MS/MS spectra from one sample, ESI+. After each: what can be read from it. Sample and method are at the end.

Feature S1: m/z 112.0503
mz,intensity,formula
69.045,6,C3H5N2+ (loss of HNCO)
73.051,7,
95.024,9,C4H3N2O+ (loss of NH3)
112.050,100,C4H6N3O+ (precursor)
Annotation: C4H6N3O+; most likely C4H5N3O as [M+H]+. No structure assigned. Elutes at 4.3 min. Energy setting: 50.
Structure candidates for C4H5N3O [M+H]+, most likely first: Cytosine, N=c1ccnc(O)[nH]1 (0.37) | Imexon, NC1=NC(=O)N2CC12 (0.04) | 1,2-dihydro-1,2,4-triazepin-7-one, O=C1C=CN=CNN1 (0.04) | not listed (0.55)

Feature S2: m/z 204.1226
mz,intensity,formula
60.081,13,C3H10N+ protonated trimethylamine
85.028,100,C4H5O2+ acylcarnitine marker
145.049,6,C6H9O4+ (loss of C3H9N)
204.123,16,C9H18NO4+ (precursor)
Annotation: [M+H]+ of Acetylcarnitine (C9H17NO4); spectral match. CC(=O)OC(CC(=O)[O-])C[N+](C)(C)C Lipid shorthand: CAR 2:0. Elutes at 5.0 min. Energy setting: 50.

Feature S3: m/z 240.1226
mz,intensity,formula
55.969,10,
58.065,92,C3H8N+
59.073,100,
104.913,12,
109.029,47,C6H5O2+
117.152,11,
135.045,18,C8H7O2+
240.124,71,C12H18NO4+ (precursor)
Annotation: The ion is C12H18NO4+. Elutes at 5.0 min. Energy setting: 50.

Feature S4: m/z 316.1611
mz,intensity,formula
64.087,34,
84.044,100,C4H6NO+
101.071,54,C4H9N2O+
129.067,30,
Annotation: C12H22N5O5+; most likely C12H21N5O5 as [M+H]+. No structure assigned. Elutes at 5.1 min. Energy setting: 50.
Structure candidates for C12H21N5O5 [M+H]+, most likely first: N2-Acetyl-glutaminyl-glutamamide, CC(=O)NC(CCC(N)=O)C(=O)NC(CCC(N)=O)C(N)=O (0.29) | NC(=O)CCC(N)C(=O)NC(CCC(N)=O)C(=O)NCC=O (in silico) (0.03) | not listed (0.68)

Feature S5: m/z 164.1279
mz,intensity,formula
40.947,6,
45.033,9,C2H5O+
58.065,28,C3H8N+
63.025,6,
88.076,11,C4H10NO+ (loss of C3H8O2)
102.091,27,C5H12NO+ (loss of C2H6O2)
120.102,25,C5H14NO2+ (loss of C2H4O)
141.944,8,
164.128,100,C7H18NO3+ (precursor)
Annotation: The ion is C7H18NO3+. Elutes at 5.8 min. Energy setting: 50.

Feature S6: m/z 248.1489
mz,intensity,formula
60.081,9,C3H10N+
85.028,100,C4H5O2+
103.039,8,C4H7O3+
189.076,6,C8H13O5+ (loss of C3H9N)
248.150,18,C11H22NO5+ (precursor)
Annotation: [M+H]+ of CAR 4:0;O, C11H21NO5 (rule-based lipid annotation). Elutes at 6.2 min. Energy setting: 50.

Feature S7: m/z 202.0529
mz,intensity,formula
50.080,8,
59.049,11,C3H7O+
80.049,99,C5H6N+
123.011,36,C3H7O3S+ (loss of C5H5N)
129.931,9,
189.156,8,
202.053,100,C8H12NO3S+ (precursor)
Annotation: The ion is C8H12NO3S+. Class: Pyridines and derivatives. Elutes at 6.8 min. Energy setting: 50.
Structure candidates for C8H11NO3S [M+H]+, most likely first: 3-pyridin-1-ium-1-ylpropane-1-sulfonic acid, O=S(=O)([O-])CCC[n+]1ccccc1 (0.15) | not listed (0.85)

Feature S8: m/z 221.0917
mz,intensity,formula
90.009,32,
130.065,69,C9H8N+ (loss of C2H5NO3)
132.044,57,C8H6NO+ (loss of C3H7NO2)
158.060,100,C10H8NO+ (loss of CH5NO2)
175.086,57,C10H11N2O+ (loss of CH2O2)
175.938,34,
Annotation: C11H13N2O3+; most likely C11H12N2O3 as [M+H]+. No structure assigned. Elutes at 6.9 min. Energy setting: 50.
Structure candidates for C11H12N2O3 [M+H]+, most likely first: Oxindolylalanine, NC(CC1C(=O)Nc2ccccc21)C(=O)O (0.30) | O=C(O)C1CC2c3ccccc3NOC2N1 (0.04) | 2-amino-3-(5-oxo-2,3-dihydroindol-3-yl)propanoic acid, NC(CC1CN=C2C=CC(=O)C=C21)C(=O)O (0.03) | not listed (0.63)

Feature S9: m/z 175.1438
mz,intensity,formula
51.955,11,
58.065,13,C3H8N+
84.081,10,C5H10N+ (loss of C3H9NO2)
85.049,10,
88.076,34,C4H10NO+ (loss of C4H9NO)
100.075,15,C5H10NO+ (loss of C3H9NO)
114.091,14,C6H12NO+ (loss of C2H7NO)
115.095,14,
175.144,100,C8H19N2O2+ (precursor)
Annotation: The ion is C8H19N2O2+. Elutes at 7.1 min. Energy setting: 50.

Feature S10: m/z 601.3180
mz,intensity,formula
70.065,100,C4H8N+
72.081,30,C4H10N+
86.097,29,C5H12N+
169.097,32,C8H13N2O2+
302.136,23,C14H22O7+•
338.413,22,
345.929,23,
Annotation: C26H45N6O10+; most likely C26H44N6O10 as [M+H]+. No structure assigned. Elutes at 7.2 min. Energy setting: 50.

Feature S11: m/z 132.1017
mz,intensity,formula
44.049,7,C2H6N+ (loss of C4H8O2)
69.070,8,C5H9+ (loss of CH5NO2)
86.096,100,C5H12N+ (loss of CH2O2)
132.102,5,C6H14NO2+ (precursor)
Annotation: Formula C6H13NO2, ion [M+H]+. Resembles Leucine (CC(C)CC(N)C(=O)O) but not peak for peak; possibly an isomer. Could also be Norleucine (CCCCC(N)C(=O)O). Compound class: Organic acids and derivatives > Carboxylic acids and derivatives. Elutes at 7.2 min. Energy setting: 50.

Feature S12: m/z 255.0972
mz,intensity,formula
51.933,11,
123.055,100,C6H7N2O+
152.123,10,
228.251,12,
Annotation: The ion is C11H15N2O5+. Elutes at 7.4 min. Energy setting: 50.

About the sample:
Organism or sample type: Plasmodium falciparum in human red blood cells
Mass spectrometer: Thermo Orbitrap Exploris 240
Health: infected
Treatment: vehicle (DMSO)
Time: 12 h
Material: red blood cells
Strain: PfD7-GFP
Sample: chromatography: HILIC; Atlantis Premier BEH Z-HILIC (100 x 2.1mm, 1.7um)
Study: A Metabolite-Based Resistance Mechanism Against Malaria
